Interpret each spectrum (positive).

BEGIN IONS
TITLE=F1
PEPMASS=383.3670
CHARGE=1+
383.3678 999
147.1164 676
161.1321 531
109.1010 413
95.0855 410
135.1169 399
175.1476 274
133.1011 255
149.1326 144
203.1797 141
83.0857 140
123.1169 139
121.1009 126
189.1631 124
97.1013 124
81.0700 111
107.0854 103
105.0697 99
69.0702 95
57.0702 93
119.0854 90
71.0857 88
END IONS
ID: Composition C28H47+; not identified further. Class: Steroids and steroid derivatives. It comes off at 521 s.
Ranked candidates: Campesterol, CC(C)C(C)CCC(C)C1CCC2C3CC=C4CC(O)CCC4(C)C3CCC12C as [M+H-H2O]+ (0.26); 6alpha-hydroxycampestanol, CC(C)C(C)CCC(C)C1CCC2C3CC(O)C4CC(O)CCC4(C)C3CCC12C as [M+H-2H2O]+ (0.04); none of these (0.70)

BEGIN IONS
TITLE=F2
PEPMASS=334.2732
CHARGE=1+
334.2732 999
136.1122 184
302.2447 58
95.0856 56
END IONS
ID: Composition C21H36NO2+; not identified further. It comes off at 511 s.
Ranked candidates for C21H35NO2 [M+H]+: CCCCCC1CCC(C(=O)OC2CCC(CCC#N)CC2)CC1 (0.07); CCCCCC1(C(=O)OC2CCC(CCC#N)CC2)CCCCC1 (0.04); none of these (0.89)

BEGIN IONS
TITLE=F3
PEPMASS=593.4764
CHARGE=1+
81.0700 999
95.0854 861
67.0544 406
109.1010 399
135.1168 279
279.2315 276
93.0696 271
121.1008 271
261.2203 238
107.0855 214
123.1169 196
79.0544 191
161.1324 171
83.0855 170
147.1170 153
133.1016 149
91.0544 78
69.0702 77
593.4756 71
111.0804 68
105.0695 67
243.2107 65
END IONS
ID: Composition C36H65O6+; not identified further. It comes off at 453 s.

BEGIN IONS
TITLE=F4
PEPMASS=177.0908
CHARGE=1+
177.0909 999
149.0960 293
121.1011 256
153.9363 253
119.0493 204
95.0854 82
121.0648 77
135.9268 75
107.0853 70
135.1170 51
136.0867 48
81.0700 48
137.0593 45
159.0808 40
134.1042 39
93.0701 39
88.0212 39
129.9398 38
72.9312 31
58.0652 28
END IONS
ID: Composition C11H13O2+; not identified further. It comes off at 493 s.

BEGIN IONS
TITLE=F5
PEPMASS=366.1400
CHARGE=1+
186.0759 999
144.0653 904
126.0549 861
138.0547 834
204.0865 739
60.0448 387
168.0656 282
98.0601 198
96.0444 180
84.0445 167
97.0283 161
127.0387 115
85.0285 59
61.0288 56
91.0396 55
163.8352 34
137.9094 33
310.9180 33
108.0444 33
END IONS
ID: Composition C14H24NO10+; not identified further. It comes off at 502 s.

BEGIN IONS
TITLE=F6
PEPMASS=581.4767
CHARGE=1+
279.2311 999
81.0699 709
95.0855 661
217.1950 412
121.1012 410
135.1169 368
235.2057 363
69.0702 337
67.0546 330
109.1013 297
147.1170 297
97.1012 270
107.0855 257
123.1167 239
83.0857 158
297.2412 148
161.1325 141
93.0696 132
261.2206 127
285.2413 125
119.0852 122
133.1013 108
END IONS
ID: Composition C35H65O6+; not identified further. This ion alone may not settle the call. It comes off at 480 s.

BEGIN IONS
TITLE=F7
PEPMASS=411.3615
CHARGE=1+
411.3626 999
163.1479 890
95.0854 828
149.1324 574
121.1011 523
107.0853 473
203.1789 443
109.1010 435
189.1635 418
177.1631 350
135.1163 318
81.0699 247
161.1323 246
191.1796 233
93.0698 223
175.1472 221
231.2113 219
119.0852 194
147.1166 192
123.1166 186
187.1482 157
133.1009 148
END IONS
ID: Level 3: related to the [M+H-H2O]+ ion of Katonic acid methyl ester, COC(=O)C1(C)CCC2(C)CCC3(C)C(=CCC4C5(C)CCC(O)C(C)(C)C5CCC43C)C2C1, with -C2H2O (-42.0106 Da). 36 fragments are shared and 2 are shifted. Ion formula C29H47O+. The scaffold is a hypothesis. It comes off at 461 s.

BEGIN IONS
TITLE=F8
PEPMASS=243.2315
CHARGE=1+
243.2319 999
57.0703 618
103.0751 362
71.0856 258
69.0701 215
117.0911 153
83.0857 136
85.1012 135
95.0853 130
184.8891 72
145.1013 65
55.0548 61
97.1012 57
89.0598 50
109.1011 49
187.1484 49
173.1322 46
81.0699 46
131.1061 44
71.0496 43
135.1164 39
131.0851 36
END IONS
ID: Ion C15H31O2+, likely [M+H]+ of C15H30O2; structure open. It comes off at 514 s.
Ranked candidates for C15H30O2 [M+H]+: Methyl tetradecanoate, CCCCCCCCCCCCCC(=O)OC (0.10); none of these (0.90)

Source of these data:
Sample origin: Mus musculus
MS platform: Q Exactive
Preparation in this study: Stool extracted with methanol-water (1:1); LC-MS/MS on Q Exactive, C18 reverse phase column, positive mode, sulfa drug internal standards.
Sample: treatment: BBS (control); material: stool; strain: C57BL/6N; extract: methanol-water (1:1); sleep: ad libitum; time: pre sleep deprivation; method: C18 reverse phase, positive mode, Q Exactive; latitude and longitude as deposited: 42.06 N, 87.67 W
Dataset: ONR Primary - Stool
Repository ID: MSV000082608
